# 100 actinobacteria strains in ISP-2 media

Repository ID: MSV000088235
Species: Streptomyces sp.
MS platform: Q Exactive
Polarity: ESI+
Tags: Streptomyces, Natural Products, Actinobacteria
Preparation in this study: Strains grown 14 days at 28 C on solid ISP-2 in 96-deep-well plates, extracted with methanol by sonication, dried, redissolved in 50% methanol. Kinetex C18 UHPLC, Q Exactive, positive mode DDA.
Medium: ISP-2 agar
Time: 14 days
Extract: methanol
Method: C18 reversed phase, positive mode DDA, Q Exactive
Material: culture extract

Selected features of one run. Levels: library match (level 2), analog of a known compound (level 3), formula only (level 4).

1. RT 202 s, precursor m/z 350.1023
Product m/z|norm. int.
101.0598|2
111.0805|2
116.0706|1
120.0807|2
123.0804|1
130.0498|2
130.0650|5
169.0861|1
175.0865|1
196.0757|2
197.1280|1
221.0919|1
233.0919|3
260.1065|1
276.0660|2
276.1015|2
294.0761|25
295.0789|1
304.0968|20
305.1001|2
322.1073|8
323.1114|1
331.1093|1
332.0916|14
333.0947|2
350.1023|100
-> Assigned ions: 332.0916 C20H14NO4+, 322.1073 C19H16NO4+, 304.0968 C19H14NO3+, 294.0761 C17H12NO4+. Likely formula C20H15NO5 ([M+H]+, ion C20H16NO5+).

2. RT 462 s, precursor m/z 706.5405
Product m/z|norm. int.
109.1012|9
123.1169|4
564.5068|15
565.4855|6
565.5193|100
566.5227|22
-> Main product ions: 565.5193 C36H69O4+, 109.1012 C8H13+. Fragments are those of a phosphatidylethanolamine. Mass fits PE 33:0, C38H76NO8P, as [M+H]+.

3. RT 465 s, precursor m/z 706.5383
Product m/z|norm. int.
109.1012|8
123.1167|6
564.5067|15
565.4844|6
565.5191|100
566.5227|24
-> Assigned ions: 565.5191 C36H69O4+, 565.4844 C35H65O5+, 123.1167 C9H15+, 109.1012 C8H13+. Lipid: PE 33:0 (C38H76NO8P, [M+H]+).

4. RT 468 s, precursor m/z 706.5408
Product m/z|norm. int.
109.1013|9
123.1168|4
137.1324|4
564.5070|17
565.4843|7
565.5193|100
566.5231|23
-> Peaks explained: 565.5193 C36H69O4+, 565.4843 C35H65O5+, 109.1013 C8H13+. [M+H]+ of PE 33:0, C38H76NO8P (rule-based lipid annotation).

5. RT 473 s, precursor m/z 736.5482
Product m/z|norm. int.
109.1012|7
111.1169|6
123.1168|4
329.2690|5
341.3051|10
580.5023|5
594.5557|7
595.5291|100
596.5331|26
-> Fragment formulas: 595.5291 C37H71O5+, 341.3051 C21H41O3+, 109.1012 C8H13+. The ion is C39H79NO9P+. Class: Glycerophospholipids.

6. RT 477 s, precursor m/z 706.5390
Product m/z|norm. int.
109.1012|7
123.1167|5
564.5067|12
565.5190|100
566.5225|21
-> Level 3: PE 33:0 | C38H76NO8P | [M+H]+. Only the total of carbons and double bonds is known.

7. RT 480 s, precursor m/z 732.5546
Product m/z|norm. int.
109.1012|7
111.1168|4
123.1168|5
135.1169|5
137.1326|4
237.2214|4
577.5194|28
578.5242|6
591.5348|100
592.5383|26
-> Assigned ions: 591.5348 C38H71O4+, 577.5194 C37H69O4+, 123.1168 C9H15+, 109.1012 C8H13+. Level 3: PE 35:1 | C40H78NO8P | [M+H]+.

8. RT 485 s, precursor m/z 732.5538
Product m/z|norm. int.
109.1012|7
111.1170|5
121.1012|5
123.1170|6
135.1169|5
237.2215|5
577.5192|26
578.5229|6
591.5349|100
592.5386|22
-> Fragment formulas: 591.5349 C38H71O4+, 577.5192 C37H69O4+, 123.1170 C9H15+, 109.1012 C8H13+. Lipid: PE 35:1 (C40H78NO8P, [M+H]+).

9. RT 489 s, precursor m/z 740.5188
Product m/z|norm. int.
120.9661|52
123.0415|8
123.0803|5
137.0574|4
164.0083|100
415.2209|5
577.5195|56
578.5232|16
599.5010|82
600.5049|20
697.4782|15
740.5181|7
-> Assigned ions: 697.4782 C37H71NaO8P+, 599.5010 C37H68NaO4+, 164.0083 C2H8NNaO4P+. Likely formula C39H76NO8P ([M+Na]+, ion C39H76NNaO8P+). Class: Glycerophospholipids.

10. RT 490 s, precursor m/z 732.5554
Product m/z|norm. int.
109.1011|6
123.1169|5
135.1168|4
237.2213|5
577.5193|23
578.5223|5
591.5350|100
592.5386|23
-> Peaks explained: 591.5350 C38H71O4+, 577.5193 C37H69O4+. [M+H]+ of PE 35:1, C40H78NO8P (rule-based lipid annotation). Sum composition; the individual chains are not resolved.

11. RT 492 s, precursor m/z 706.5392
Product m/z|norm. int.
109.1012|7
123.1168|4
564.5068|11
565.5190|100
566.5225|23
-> Assigned ions: 565.5190 C36H69O4+, 123.1168 C9H15+, 109.1012 C8H13+. phosphatidylethanolamine; PE 33:0; C38H76NO8P; [M+H]+.

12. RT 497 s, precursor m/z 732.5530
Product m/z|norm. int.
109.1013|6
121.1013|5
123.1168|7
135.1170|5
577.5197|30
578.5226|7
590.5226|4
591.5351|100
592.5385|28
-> Fragment formulas: 591.5351 C38H71O4+, 577.5197 C37H69O4+, 135.1170 C10H15+, 123.1168 C9H15+, 121.1013 C9H13+, 109.1013 C8H13+. [M+H]+ of PE 35:1, C40H78NO8P (rule-based lipid annotation). Only the total of carbons and double bonds is known.

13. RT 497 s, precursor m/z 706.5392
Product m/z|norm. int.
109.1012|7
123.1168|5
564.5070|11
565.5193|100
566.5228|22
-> Main product ions: 565.5193 C36H69O4+, 123.1168 C9H15+, 109.1012 C8H13+. [M+H]+ of PE 33:0, C38H76NO8P (rule-based lipid annotation).

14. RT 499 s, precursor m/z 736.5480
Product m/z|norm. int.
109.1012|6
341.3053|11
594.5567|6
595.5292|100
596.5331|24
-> Peaks explained: 595.5292 C37H71O5+, 341.3053 C21H41O3+, 109.1012 C8H13+. The ion is C39H79NO9P+. Class: Glycerophospholipids.

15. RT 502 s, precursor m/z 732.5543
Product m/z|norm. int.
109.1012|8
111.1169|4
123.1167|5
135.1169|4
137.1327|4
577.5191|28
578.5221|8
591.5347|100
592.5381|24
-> [M+H]+ of PE 35:1, C40H78NO8P (rule-based lipid annotation).

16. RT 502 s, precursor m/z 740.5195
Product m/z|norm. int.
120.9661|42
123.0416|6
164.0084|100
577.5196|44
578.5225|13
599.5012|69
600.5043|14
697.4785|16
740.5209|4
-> Fragment formulas: 697.4785 C37H71NaO8P+, 599.5012 C37H68NaO4+, 164.0084 C2H8NNaO4P+, 123.0416 C5H8NaO2+. Likely formula C39H76NO8P ([M+Na]+, ion C39H76NNaO8P+). Class: Glycerophospholipids.

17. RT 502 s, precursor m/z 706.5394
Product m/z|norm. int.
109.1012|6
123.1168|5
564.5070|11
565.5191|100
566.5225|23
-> Peaks explained: 565.5191 C36H69O4+, 123.1168 C9H15+, 109.1012 C8H13+. Lipid: PE 33:0 (C38H76NO8P, [M+H]+). Only the total of carbons and double bonds is known.

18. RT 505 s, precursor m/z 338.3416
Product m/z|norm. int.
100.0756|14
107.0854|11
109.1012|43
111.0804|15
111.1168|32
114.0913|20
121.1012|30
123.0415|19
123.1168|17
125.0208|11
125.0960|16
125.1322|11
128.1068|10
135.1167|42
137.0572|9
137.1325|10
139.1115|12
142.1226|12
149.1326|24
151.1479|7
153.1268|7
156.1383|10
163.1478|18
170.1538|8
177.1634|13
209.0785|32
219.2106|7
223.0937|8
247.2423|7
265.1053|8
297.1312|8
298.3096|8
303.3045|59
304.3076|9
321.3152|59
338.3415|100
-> Tentative: FA 22:1 amide (C22H43NO, [M+H]+). The chain is known only by its carbons and double bonds. Belongs to fatty acid amide.
